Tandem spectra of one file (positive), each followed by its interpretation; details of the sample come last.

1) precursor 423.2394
m_z:112.0873; intensity:11; ion:C5H10N3+
m_z:159.0804; intensity:6; ion:C11H11O+
m_z:252.1492; intensity:8; ion:C16H18N3+
m_z:270.1598; intensity:97; ion:C16H20N3O+
m_z:284.1758; intensity:71; ion:C17H22N3O+
m_z:302.1859; intensity:60; ion:C17H24N3O2+
m_z:335.2353; intensity:6
m_z:391.2137; intensity:22; ion:C23H27N4O2+
m_z:405.2282; intensity:10; ion:C24H29N4O2+
m_z:423.2386; intensity:100; ion:precursor
Interpretation: Likely formula C24H30N4O3 ([M+H]+, ion C24H31N4O3+). Class: Benzene and substituted derivatives. Retention time: 5.0 min.

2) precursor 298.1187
m_z:90.9772; intensity:4
m_z:179.0602; intensity:23; ion:C12H7N2+
m_z:196.0870; intensity:45; ion:C12H10N3+
m_z:197.0708; intensity:6; ion:C12H9N2O+
m_z:238.0972; intensity:5; ion:C14H12N3O+
m_z:239.0816; intensity:10; ion:C14H11N2O2+
m_z:242.0924; intensity:7; ion:C13H12N3O2+
m_z:256.1079; intensity:61; ion:C14H14N3O2+
m_z:284.1028; intensity:100; ion:C15H14N3O3+
m_z:298.1185; intensity:49; ion:precursor
Interpretation: Likely formula C16H15N3O3 ([M+H]+, ion C16H16N3O3+). Retention time: 5.0 min.
Ranked candidates for C16H15N3O3 [M+H]+: COC(=O)c1cc2c([nH]c3ccccc32)c(CNC(C)=O)n1 (in silico): 0.16; COC(=O)c1cc2c([nH]c3ccc(NC(C)=O)cc32)c(C)n1: 0.10; COC(=O)c1cc(C#CCNC(C)=O)c2cccc(N)c2n1: 0.04; not listed: 0.70

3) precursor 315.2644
m_z:81.0704; intensity:9; ion:C6H9+
m_z:98.0968; intensity:42; ion:C6H12N+
m_z:116.1072; intensity:31; ion:C6H14NO+
m_z:182.1539; intensity:14; ion:C11H20NO+
m_z:196.1694; intensity:18; ion:C12H22NO+
m_z:213.1958; intensity:11; ion:C12H25N2O+
m_z:217.1912; intensity:11; ion:C11H25N2O2+
m_z:231.2065; intensity:9; ion:C12H27N2O2+
m_z:297.2533; intensity:100; ion:C17H33N2O2+
m_z:315.2654; intensity:19; ion:precursor
Interpretation: Likely formula C17H34N2O3 ([M+H]+, ion C17H35N2O3+). Retention time: 4.7 min.

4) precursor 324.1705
m_z:110.0966; intensity:9; ion:C7H12N+
m_z:130.0651; intensity:100; ion:C9H8N+
m_z:132.0807; intensity:11; ion:C9H10N+
m_z:159.0916; intensity:5; ion:C10H11N2+
m_z:165.1021; intensity:6; ion:C9H13N2O+
m_z:170.0599; intensity:13; ion:C11H8NO+
m_z:193.0970; intensity:5; ion:C10H13N2O2+
m_z:324.1703; intensity:31; ion:precursor
Interpretation: Best ion formula, uncertain: C19H22N3O2+. Retention time: 4.9 min.

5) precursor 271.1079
m_z:169.0759; intensity:7; ion:C11H9N2+
m_z:211.0864; intensity:61; ion:C13H11N2O+
m_z:229.0970; intensity:53; ion:C13H13N2O2+
m_z:239.0812; intensity:7; ion:C14H11N2O2+
m_z:257.0918; intensity:100; ion:C14H13N2O3+
m_z:271.1078; intensity:52; ion:precursor
Interpretation: Likely formula C15H14N2O3 ([M+H]+, ion C15H15N2O3+). Retention time: 4.9 min.
Ranked candidates for C15H14N2O3 [M+H]+: Sphecoline C, COC(=O)c1cc2c([nH]c3ccccc32)c(C(C)O)n1: 0.14; COC(=O)c1cc2c([nH]c3ccccc32)c(CCO)n1 (in silico): 0.04; not listed: 0.82

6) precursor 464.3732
m_z:83.0498; intensity:11; ion:C5H7O+
m_z:85.1017; intensity:47; ion:C6H13+
m_z:149.0233; intensity:100; ion:C8H5O3+
m_z:168.0651; intensity:9; ion:C8H10NO3+
m_z:182.0812; intensity:82; ion:C9H12NO3+
m_z:198.0760; intensity:32; ion:C9H12NO4+
m_z:260.1278; intensity:13
m_z:410.2324; intensity:41
m_z:428.2422; intensity:36
m_z:446.2529; intensity:16
Interpretation: The ion is C28H50NO4+. Retention time: 4.7 min.

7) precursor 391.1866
m_z:81.0341; intensity:7; ion:C5H5O+
m_z:99.0444; intensity:4; ion:C5H7O2+
m_z:241.1332; intensity:5; ion:C15H17N2O+
m_z:242.1047; intensity:24; ion:C14H14N2O2+•
m_z:257.1282; intensity:100; ion:C15H17N2O2+
m_z:373.1755; intensity:38; ion:C20H25N2O5+
m_z:391.1860; intensity:85; ion:precursor
Interpretation: The ion is C20H27N2O6+. Retention time: 4.6 min.

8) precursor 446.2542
m_z:83.0497; intensity:16; ion:C5H7O+
m_z:107.0858; intensity:9; ion:C8H11+
m_z:182.0811; intensity:55; ion:C9H12NO3+
m_z:210.0763; intensity:6; ion:C10H12NO4+
m_z:212.0917; intensity:72; ion:C10H14NO4+
m_z:252.1232; intensity:10; ion:C13H18NO4+
m_z:316.1550; intensity:6; ion:C18H22NO4+
m_z:334.1630; intensity:7
m_z:428.2423; intensity:14; ion:C25H34NO5+
m_z:446.2528; intensity:100; ion:precursor
Interpretation: The ion is C25H36NO6+. Retention time: 4.6 min.

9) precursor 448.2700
m_z:85.0653; intensity:13; ion:C5H9O+
m_z:107.0858; intensity:21; ion:C8H11+
m_z:168.0653; intensity:9; ion:C8H10NO3+
m_z:182.0811; intensity:80; ion:C9H12NO3+
m_z:212.0916; intensity:100; ion:C10H14NO4+
m_z:252.1222; intensity:10; ion:C13H18NO4+
m_z:346.2006; intensity:16; ion:C20H28NO4+
m_z:412.2466; intensity:10
m_z:430.2601; intensity:19; ion:C25H36NO5+
m_z:448.2681; intensity:82; ion:precursor
Interpretation: The ion is C25H38NO6+. Retention time: 4.6 min.

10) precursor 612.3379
m_z:182.0812; intensity:52; ion:C9H12NO3+
m_z:208.0973; intensity:11; ion:C11H14NO3+
m_z:290.1751; intensity:24; ion:C17H24NO3+
m_z:318.1692; intensity:15; ion:C18H24NO4+
m_z:348.2172; intensity:11; ion:C20H30NO4+
m_z:414.2634; intensity:46; ion:C25H36NO4+
m_z:432.2739; intensity:83; ion:C25H38NO5+
m_z:450.2846; intensity:100; ion:C25H40NO6+
m_z:594.3279; intensity:19; ion:C31H48NO10+
m_z:612.3375; intensity:52; ion:precursor
Interpretation: Likely formula C31H49NO11 ([M+H]+, ion C31H50NO11+). Retention time: 5.0 min.

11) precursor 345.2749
m_z:96.0812; intensity:36; ion:C6H10N+
m_z:114.0916; intensity:68; ion:C6H12NO+
m_z:198.1486; intensity:25; ion:C11H20NO2+
m_z:208.8830; intensity:38
m_z:215.1754; intensity:50; ion:C11H23N2O2+
m_z:226.8934; intensity:35
m_z:243.2067; intensity:27; ion:C13H27N2O2+
m_z:280.8676; intensity:39
m_z:309.2534; intensity:100; ion:C18H33N2O2+
m_z:327.2639; intensity:74; ion:C18H35N2O3+
Interpretation: Likely formula C18H36N2O4 ([M+H]+, ion C18H37N2O4+). Retention time: 4.6 min.

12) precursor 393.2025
m_z:81.0341; intensity:11; ion:C5H5O+
m_z:99.0445; intensity:6; ion:C5H7O2+
m_z:175.0866; intensity:4; ion:C10H11N2O+
m_z:191.0814; intensity:100; ion:C10H11N2O2+
m_z:307.1286; intensity:51; ion:C15H19N2O5+
m_z:325.1391; intensity:63; ion:C15H21N2O6+
Interpretation: Likely formula C20H28N2O6 ([M+H]+, ion C20H29N2O6+). Class: Diazanaphthalenes. Retention time: 4.8 min.
Ranked candidates for C20H28N2O6 [M+H]+: CC(C)=CCn1c(=O)c(=O)n(CC(O)C(O)C(O)CO)c2cc(C)c(C)cc21: 0.45; Hunanamycin A, Cc1cc2c3c(c1C)C(C)(C)CCn3c(=O)c(=O)n2CC(O)C(O)C(O)CO: 0.26; not listed: 0.29

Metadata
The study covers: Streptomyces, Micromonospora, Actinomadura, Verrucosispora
Instrument: Q Exactive
Preparation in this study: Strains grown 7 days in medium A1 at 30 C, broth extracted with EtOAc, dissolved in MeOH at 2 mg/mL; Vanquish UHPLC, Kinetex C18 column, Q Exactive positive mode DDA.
Medium: medium A1
Material: bacterial culture crude extract
Extract: ethyl acetate
Time: 7 days
Method: Q Exactive, C18, positive mode
Strain: PTE-061
Title: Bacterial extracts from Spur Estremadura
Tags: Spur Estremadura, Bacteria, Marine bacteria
